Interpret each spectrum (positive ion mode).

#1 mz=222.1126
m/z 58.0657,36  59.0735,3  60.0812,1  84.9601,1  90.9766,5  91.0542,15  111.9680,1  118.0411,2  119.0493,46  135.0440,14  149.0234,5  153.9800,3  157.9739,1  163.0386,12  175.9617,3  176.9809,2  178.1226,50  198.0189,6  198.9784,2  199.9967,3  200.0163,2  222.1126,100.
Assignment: Composition C12H16NO3+; not identified further. tR 8.4 min.
Annotated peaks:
  222.1126: precursor
  178.1226: C11H16NO+ loss of CO2
  163.0386: C9H7O3+ loss of C3H9N
  149.0234: C8H5O3+ loss of C4H11N
  135.0440: C8H7O2+ loss of C4H9NO
  119.0493: C8H7O+
  91.0542: C7H7+
  58.0657: C3H8N+
Possible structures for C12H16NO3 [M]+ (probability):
  C[N+](C)(C)CC(=O)c1ccc(C(=O)O)cc1 (in silico) 10%
  C[N+](C)(C)C(C(=O)O)C(=O)c1ccccc1 (in silico) 10%
  other 80%

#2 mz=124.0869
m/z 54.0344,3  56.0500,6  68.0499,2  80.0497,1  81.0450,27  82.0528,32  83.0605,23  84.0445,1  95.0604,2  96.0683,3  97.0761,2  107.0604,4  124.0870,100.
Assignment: Composition C6H10N3+; not identified further. tR 7.6 min.
Annotated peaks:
  124.0870: precursor
  107.0604: C6H7N2+ loss of NH3
  97.0761: C5H9N2+ loss of HCN
  95.0604: C5H7N2+ loss of CH3N
  83.0605: C4H7N2+ loss of C2H3N
  81.0450: C4H5N2+ loss of C2H5N
  68.0499: C4H6N+ loss of C2H4N2
  56.0500: C3H6N+ loss of C3H4N2
  54.0344: C3H4N+ loss of C3H6N2

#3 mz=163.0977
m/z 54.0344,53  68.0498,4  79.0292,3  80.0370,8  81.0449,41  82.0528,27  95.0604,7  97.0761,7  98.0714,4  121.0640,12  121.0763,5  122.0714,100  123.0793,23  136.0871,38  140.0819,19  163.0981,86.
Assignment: Composition C8H11N4+; not identified further. tR 6.9 min.
Annotated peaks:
  163.0981: precursor
  136.0871: C7H10N3+ loss of HCN
  122.0714: C6H8N3+ loss of C2H3N
  121.0763: C7H9N2+ loss of CH2N2
  121.0640: C6H7N3+•
  98.0714: C4H8N3+ loss of C4H3N
  97.0761: C5H9N2+ loss of C3H2N2
  95.0604: C5H7N2+ loss of C3H4N2
  81.0449: C4H5N2+ loss of C4H6N2
  68.0498: C4H6N+ loss of C4H5N3
  54.0344: C3H4N+

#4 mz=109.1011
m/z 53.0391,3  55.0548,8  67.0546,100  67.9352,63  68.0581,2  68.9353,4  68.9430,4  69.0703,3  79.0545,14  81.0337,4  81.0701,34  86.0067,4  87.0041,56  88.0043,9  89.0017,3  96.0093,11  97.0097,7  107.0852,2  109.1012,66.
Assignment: Composition C8H13+; not identified further. tR 8.6 min.
Annotated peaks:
  109.1012: precursor
  81.0701: C6H9+ loss of C2H4
  79.0545: C6H7+ loss of C2H6
  67.0546: C5H7+ loss of C3H6
  55.0548: C4H7+ loss of C4H6
Possible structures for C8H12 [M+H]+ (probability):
  4-Vinylcyclohexene, C=CC1CC=CCC1 6%
  1,3-Octadiene, C1=CCCCCC=C1 4%
  other 90%

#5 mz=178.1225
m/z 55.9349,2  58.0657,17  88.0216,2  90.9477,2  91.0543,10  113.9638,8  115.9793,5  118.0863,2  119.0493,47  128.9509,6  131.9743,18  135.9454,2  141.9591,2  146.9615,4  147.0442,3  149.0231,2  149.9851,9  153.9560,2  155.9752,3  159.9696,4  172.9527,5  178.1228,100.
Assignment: Composition C11H16NO+; not identified further. May be an in-source fragment. tR 8.3 min.
Annotated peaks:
  178.1228: precursor
  119.0493: C8H7O+ loss of C3H9N
  91.0543: C7H7+ loss of C4H9NO
  58.0657: C3H8N+

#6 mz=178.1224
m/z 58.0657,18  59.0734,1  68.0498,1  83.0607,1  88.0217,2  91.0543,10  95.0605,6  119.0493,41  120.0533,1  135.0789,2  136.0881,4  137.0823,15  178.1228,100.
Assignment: Composition C11H16NO+; not identified further. tR 7.5 min.
Annotated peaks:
  178.1228: precursor
  136.0881: C9H12O+•
  119.0493: C8H7O+ loss of C3H9N
  91.0543: C7H7+ loss of C4H9NO
  58.0657: C3H8N+
Possible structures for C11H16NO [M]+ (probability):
  trimethyl(phenacyl)azanium, C[N+](C)(C)CC(=O)c1ccccc1 45%
  (4-formylphenyl)methyl-trimethylazanium, C[N+](C)(C)Cc1ccc(C=O)cc1 7%
  trimethyl-(2-oxo-1-phenylethyl)azanium, C[N+](C)(C)C(C=O)c1ccccc1 4%
  other 44%

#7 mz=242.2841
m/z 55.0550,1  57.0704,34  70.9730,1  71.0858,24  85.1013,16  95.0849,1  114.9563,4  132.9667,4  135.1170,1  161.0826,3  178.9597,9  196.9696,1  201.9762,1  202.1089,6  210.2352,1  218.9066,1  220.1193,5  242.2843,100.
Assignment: Composition C16H36N+; not identified further. Likely class: Organonitrogen compounds. tR 7.5 min.
Annotated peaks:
  242.2843: precursor
  85.1013: C6H13+
  71.0858: C5H11+
  57.0704: C4H9+

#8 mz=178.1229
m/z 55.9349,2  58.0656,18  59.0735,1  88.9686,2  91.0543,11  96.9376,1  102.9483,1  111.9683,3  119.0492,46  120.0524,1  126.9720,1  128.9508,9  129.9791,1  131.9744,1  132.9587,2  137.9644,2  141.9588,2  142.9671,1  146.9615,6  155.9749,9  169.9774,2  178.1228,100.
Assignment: Composition C11H16NO+; not identified further. tR 7.8 min.
Annotated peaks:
  178.1228: precursor
  119.0492: C8H7O+ loss of C3H9N
  91.0543: C7H7+ loss of C4H9NO
  58.0656: C3H8N+
Possible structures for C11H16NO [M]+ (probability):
  (2-formylphenyl)methyl-trimethylazanium, C[N+](C)(C)Cc1ccccc1C=O 28%
  trimethyl(phenacyl)azanium, C[N+](C)(C)CC(=O)c1ccccc1 17%
  (3-formylphenyl)methyl-trimethylazanium, C[N+](C)(C)Cc1cccc(C=O)c1 11%
  (4-formylphenyl)methyl-trimethylazanium, C[N+](C)(C)Cc1ccc(C=O)cc1 7%
  other 37%

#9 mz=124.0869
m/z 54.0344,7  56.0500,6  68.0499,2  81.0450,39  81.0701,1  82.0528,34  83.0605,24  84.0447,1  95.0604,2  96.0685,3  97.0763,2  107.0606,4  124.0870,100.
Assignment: Composition C6H10N3+; not identified further. tR 7.4 min.
Annotated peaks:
  124.0870: precursor
  107.0606: C6H7N2+ loss of NH3
  97.0763: C5H9N2+ loss of HCN
  95.0604: C5H7N2+ loss of CH3N
  83.0605: C4H7N2+ loss of C2H3N
  81.0450: C4H5N2+ loss of C2H5N
  68.0499: C4H6N+ loss of C2H4N2
  56.0500: C3H6N+ loss of C3H4N2
  54.0344: C3H4N+ loss of C3H6N2

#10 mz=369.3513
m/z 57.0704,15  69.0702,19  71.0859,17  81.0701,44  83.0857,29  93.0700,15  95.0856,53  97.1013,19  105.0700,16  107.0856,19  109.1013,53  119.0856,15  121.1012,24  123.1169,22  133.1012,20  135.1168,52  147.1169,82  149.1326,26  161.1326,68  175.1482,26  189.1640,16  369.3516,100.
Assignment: Composition C27H45+; not identified further. tR 7.4 min.
Annotated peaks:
  369.3516: precursor
  189.1640: C14H21+
  175.1482: C13H19+
  161.1326: C12H17+
  149.1326: C11H17+
  147.1169: C11H15+
  135.1168: C10H15+
  123.1169: C9H15+
  119.0856: C9H11+
  109.1013: C8H13+
  107.0856: C8H11+
  105.0700: C8H9+
  97.1013: C7H13+
  95.0856: C7H11+
  93.0700: C7H9+
  83.0857: C6H11+
  81.0701: C6H9+
  71.0859: C5H11+
  69.0702: C5H9+
  57.0704: C4H9+

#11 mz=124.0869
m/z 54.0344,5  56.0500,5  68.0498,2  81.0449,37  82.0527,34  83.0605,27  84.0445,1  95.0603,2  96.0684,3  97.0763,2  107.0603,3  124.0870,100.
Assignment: Composition C6H10N3+; not identified further. tR 7.3 min.
Annotated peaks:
  124.0870: precursor
  107.0603: C6H7N2+ loss of NH3
  97.0763: C5H9N2+ loss of HCN
  95.0603: C5H7N2+ loss of CH3N
  83.0605: C4H7N2+ loss of C2H3N
  81.0449: C4H5N2+ loss of C2H5N
  68.0498: C4H6N+ loss of C2H4N2
  56.0500: C3H6N+ loss of C3H4N2
  54.0344: C3H4N+ loss of C3H6N2

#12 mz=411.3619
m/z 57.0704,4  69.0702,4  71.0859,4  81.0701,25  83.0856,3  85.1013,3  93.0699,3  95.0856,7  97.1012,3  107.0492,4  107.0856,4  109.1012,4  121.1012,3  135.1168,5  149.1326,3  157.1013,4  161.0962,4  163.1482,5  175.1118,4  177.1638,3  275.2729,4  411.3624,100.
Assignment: Composition C29H47O+; not identified further. Likely class: Steroids and steroid derivatives. tR 7.3 min.
Annotated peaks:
  411.3624: precursor
  275.2729: C20H35+
  177.1638: C13H21+
  175.1118: C12H15O+
  163.1482: C12H19+
  161.0962: C11H13O+
  157.1013: C12H13+
  149.1326: C11H17+
  135.1168: C10H15+
  109.1012: C8H13+
  107.0856: C8H11+
  107.0492: C7H7O+
  97.1012: C7H13+
  95.0856: C7H11+
  93.0699: C7H9+
  85.1013: C6H13+
  83.0856: C6H11+
  81.0701: C6H9+
  71.0859: C5H11+
  69.0702: C5H9+
  57.0704: C4H9+

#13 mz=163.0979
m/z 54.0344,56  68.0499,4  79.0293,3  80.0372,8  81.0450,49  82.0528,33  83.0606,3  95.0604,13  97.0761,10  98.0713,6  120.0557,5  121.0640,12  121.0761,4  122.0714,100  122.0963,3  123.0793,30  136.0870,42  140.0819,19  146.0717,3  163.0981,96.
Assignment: Composition C8H11N4+; not identified further. tR 7.6 min.
Annotated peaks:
  163.0981: precursor
  136.0870: C7H10N3+ loss of HCN
  122.0714: C6H8N3+ loss of C2H3N
  121.0761: C7H9N2+ loss of CH2N2
  121.0640: C6H7N3+•
  120.0557: C6H6N3+ loss of C2H5N
  98.0713: C4H8N3+ loss of C4H3N
  97.0761: C5H9N2+ loss of C3H2N2
  95.0604: C5H7N2+ loss of C3H4N2
  81.0450: C4H5N2+ loss of C4H6N2
  68.0499: C4H6N+ loss of C4H5N3
  54.0344: C3H4N+

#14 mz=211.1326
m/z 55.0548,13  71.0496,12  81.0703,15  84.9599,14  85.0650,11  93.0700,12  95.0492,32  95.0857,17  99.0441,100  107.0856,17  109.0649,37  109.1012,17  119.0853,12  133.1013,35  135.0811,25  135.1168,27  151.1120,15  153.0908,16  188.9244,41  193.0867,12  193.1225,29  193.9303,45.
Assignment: Likely formula C12H18O3 ([M+H]+, ion C12H19O3+). tR 8.4 min.
Annotated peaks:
  193.1225: C12H17O2+ loss of H2O
  153.0908: C9H13O2+ loss of C3H6O
  151.1120: C10H15O+ loss of C2H4O2
  135.1168: C10H15+ loss of C2H4O3
  135.0811: C9H11O+ loss of C3H8O2
  119.0853: C9H11+ loss of C3H8O3
  109.1012: C8H13+
  109.0649: C7H9O+
  107.0856: C8H11+
  99.0441: C5H7O2+
  95.0857: C7H11+
  95.0492: C6H7O+
  93.0700: C7H9+
  85.0650: C5H9O+
  81.0703: C6H9+
  71.0496: C4H7O+
  55.0548: C4H7+

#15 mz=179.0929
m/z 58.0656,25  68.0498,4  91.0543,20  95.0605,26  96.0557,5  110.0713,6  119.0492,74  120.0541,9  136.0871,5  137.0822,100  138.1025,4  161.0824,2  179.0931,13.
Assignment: Composition C8H11N4O+; not identified further. tR 7.6 min.
Annotated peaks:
  179.0931: precursor
  137.0822: C6H9N4+ loss of C2H2O
  136.0871: C7H10N3+ loss of HNCO
  110.0713: C5H8N3+ loss of C3H3NO
  96.0557: C4H6N3+ loss of C4H5NO
  95.0605: C5H7N2+ loss of C3H4N2O
  68.0498: C4H6N+
  58.0656: C3H8N+

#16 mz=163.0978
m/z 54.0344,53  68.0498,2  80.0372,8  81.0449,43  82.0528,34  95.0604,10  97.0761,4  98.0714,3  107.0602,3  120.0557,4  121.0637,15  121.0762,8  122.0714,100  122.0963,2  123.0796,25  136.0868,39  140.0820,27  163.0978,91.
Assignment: Composition C8H11N4+; not identified further. tR 7.4 min.
Annotated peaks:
  163.0978: precursor
  136.0868: C7H10N3+ loss of HCN
  122.0714: C6H8N3+ loss of C2H3N
  121.0762: C7H9N2+ loss of CH2N2
  121.0637: C6H7N3+•
  97.0761: C5H9N2+ loss of C3H2N2
  95.0604: C5H7N2+ loss of C3H4N2
  81.0449: C4H5N2+ loss of C4H6N2
  54.0344: C3H4N+

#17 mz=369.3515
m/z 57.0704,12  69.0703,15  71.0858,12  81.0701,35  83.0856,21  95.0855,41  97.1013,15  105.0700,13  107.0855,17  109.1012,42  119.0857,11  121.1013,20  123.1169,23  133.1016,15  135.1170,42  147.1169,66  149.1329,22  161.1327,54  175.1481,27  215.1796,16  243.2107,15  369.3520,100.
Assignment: Composition C27H45+; not identified further. Likely class: Steroids and steroid derivatives. tR 7.6 min.
Annotated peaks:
  369.3520: precursor
  243.2107: C18H27+
  215.1796: C16H23+
  175.1481: C13H19+
  161.1327: C12H17+
  149.1329: C11H17+
  147.1169: C11H15+
  135.1170: C10H15+
  123.1169: C9H15+
  119.0857: C9H11+
  109.1012: C8H13+
  107.0855: C8H11+
  105.0700: C8H9+
  97.1013: C7H13+
  95.0855: C7H11+
  83.0856: C6H11+
  81.0701: C6H9+
  71.0858: C5H11+
  69.0703: C5H9+
  57.0704: C4H9+

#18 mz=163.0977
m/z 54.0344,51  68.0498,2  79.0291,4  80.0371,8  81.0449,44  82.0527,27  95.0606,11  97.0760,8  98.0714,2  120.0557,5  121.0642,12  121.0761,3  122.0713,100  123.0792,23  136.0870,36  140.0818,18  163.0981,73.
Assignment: Composition C8H11N4+; not identified further. tR 7.1 min.
Annotated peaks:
  163.0981: precursor
  136.0870: C7H10N3+ loss of HCN
  122.0713: C6H8N3+ loss of C2H3N
  121.0642: C6H7N3+•
  120.0557: C6H6N3+ loss of C2H5N
  97.0760: C5H9N2+ loss of C3H2N2
  95.0606: C5H7N2+ loss of C3H4N2
  81.0449: C4H5N2+ loss of C4H6N2
  79.0291: C4H3N2+ loss of C4H8N2
  54.0344: C3H4N+

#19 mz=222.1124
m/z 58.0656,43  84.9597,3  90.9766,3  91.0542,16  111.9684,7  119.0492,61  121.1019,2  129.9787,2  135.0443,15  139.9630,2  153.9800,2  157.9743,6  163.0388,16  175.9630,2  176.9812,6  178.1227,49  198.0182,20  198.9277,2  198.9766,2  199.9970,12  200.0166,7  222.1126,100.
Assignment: Composition C12H16NO3+; not identified further. tR 8.3 min.
Annotated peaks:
  222.1126: precursor
  178.1227: C11H16NO+ loss of CO2
  163.0388: C9H7O3+ loss of C3H9N
  135.0443: C8H7O2+ loss of C4H9NO
  119.0492: C8H7O+
  91.0542: C7H7+
  58.0656: C3H8N+
Possible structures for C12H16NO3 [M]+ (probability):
  C[N+](C)(C)CC(=O)c1ccc(C(=O)O)cc1 (in silico) 10%
  C[N+](C)(C)C(C(=O)O)C(=O)c1ccccc1 (in silico) 10%
  other 80%

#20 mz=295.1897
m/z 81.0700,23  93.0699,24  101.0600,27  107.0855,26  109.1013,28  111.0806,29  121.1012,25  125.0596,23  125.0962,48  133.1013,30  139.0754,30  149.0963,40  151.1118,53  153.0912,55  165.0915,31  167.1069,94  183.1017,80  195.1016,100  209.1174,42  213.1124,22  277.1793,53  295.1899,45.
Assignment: Composition C17H27O4+; not identified further. tR 7.1 min.
Annotated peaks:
  295.1899: precursor
  277.1793: C17H25O3+ loss of H2O
  213.1124: C11H17O4+ loss of C6H10
  209.1174: C12H17O3+ loss of C5H10O
  195.1016: C11H15O3+
  183.1017: C10H15O3+
  167.1069: C10H15O2+
  165.0915: C10H13O2+
  153.0912: C9H13O2+
  151.1118: C10H15O+
  149.0963: C10H13O+
  139.0754: C8H11O2+
  125.0596: C7H9O2+
  111.0806: C7H11O+
  109.1013: C8H13+
  107.0855: C8H11+
  101.0600: C5H9O2+
  93.0699: C7H9+
  81.0700: C6H9+

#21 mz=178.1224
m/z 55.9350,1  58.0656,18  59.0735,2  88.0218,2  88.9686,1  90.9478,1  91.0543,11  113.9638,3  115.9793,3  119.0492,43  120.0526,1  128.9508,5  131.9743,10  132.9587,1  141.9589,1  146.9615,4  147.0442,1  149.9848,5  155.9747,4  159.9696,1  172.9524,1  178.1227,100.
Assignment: Composition C11H16NO+; not identified further. tR 8.0 min.
Annotated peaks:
  178.1227: precursor
  119.0492: C8H7O+ loss of C3H9N
  91.0543: C7H7+ loss of C4H9NO
  58.0656: C3H8N+
Possible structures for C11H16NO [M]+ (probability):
  (2-formylphenyl)methyl-trimethylazanium, C[N+](C)(C)Cc1ccccc1C=O 30%
  (3-formylphenyl)methyl-trimethylazanium, C[N+](C)(C)Cc1cccc(C=O)c1 27%
  trimethyl(phenacyl)azanium, C[N+](C)(C)CC(=O)c1ccccc1 10%
  (4-formylphenyl)methyl-trimethylazanium, C[N+](C)(C)Cc1ccc(C=O)cc1 8%
  other 25%

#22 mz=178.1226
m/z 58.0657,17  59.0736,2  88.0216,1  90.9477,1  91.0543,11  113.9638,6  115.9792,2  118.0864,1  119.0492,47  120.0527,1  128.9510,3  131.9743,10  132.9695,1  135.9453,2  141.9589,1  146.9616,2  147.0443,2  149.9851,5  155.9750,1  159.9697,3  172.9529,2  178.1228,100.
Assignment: Composition C11H16NO+; not identified further. May be an in-source fragment. tR 8.5 min.
Annotated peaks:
  178.1228: precursor
  119.0492: C8H7O+ loss of C3H9N
  91.0543: C7H7+ loss of C4H9NO
  58.0657: C3H8N+

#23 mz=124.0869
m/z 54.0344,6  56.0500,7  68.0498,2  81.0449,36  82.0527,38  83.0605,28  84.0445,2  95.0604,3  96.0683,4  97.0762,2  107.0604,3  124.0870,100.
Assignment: Composition C6H10N3+; not identified further. tR 7.1 min.
Annotated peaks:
  124.0870: precursor
  107.0604: C6H7N2+ loss of NH3
  97.0762: C5H9N2+ loss of HCN
  95.0604: C5H7N2+ loss of CH3N
  83.0605: C4H7N2+ loss of C2H3N
  81.0449: C4H5N2+ loss of C2H5N
  68.0498: C4H6N+ loss of C2H4N2
  56.0500: C3H6N+ loss of C3H4N2
  54.0344: C3H4N+ loss of C3H6N2

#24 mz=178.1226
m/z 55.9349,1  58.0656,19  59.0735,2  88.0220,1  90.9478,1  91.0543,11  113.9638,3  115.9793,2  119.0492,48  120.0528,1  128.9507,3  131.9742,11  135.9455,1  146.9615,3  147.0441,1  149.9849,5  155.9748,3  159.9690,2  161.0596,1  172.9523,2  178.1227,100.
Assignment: Composition C11H16NO+; not identified further. May be an in-source fragment. tR 8.1 min.
Annotated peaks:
  178.1227: precursor
  119.0492: C8H7O+ loss of C3H9N
  91.0543: C7H7+ loss of C4H9NO
  58.0656: C3H8N+

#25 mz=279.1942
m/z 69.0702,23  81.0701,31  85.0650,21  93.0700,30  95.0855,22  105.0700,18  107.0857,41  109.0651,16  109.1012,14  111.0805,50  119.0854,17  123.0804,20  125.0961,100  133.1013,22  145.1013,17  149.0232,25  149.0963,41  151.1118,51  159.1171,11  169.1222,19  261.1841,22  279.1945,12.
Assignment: Composition C17H27O3+; not identified further. tR 7.0 min.
Annotated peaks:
  279.1945: precursor
  261.1841: C17H25O2+ loss of H2O
  169.1222: C10H17O2+
  159.1171: C12H15+
  151.1118: C10H15O+
  149.0963: C10H13O+
  145.1013: C11H13+
  119.0854: C9H11+
  111.0805: C7H11O+
  109.1012: C8H13+
  109.0651: C7H9O+
  107.0857: C8H11+
  105.0700: C8H9+
  95.0855: C7H11+
  93.0700: C7H9+
  85.0650: C5H9O+
  81.0701: C6H9+
  69.0702: C5H9+

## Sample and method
Organism or sample type: Homo sapiens
Instrument: Q Exactive
Clinical group: healthy
Extract: ethanol-water (9:1)
Material: oral cavity
Method: C18 positive ESI, Q Exactive
Project: Amerindians UrbanizationGradient
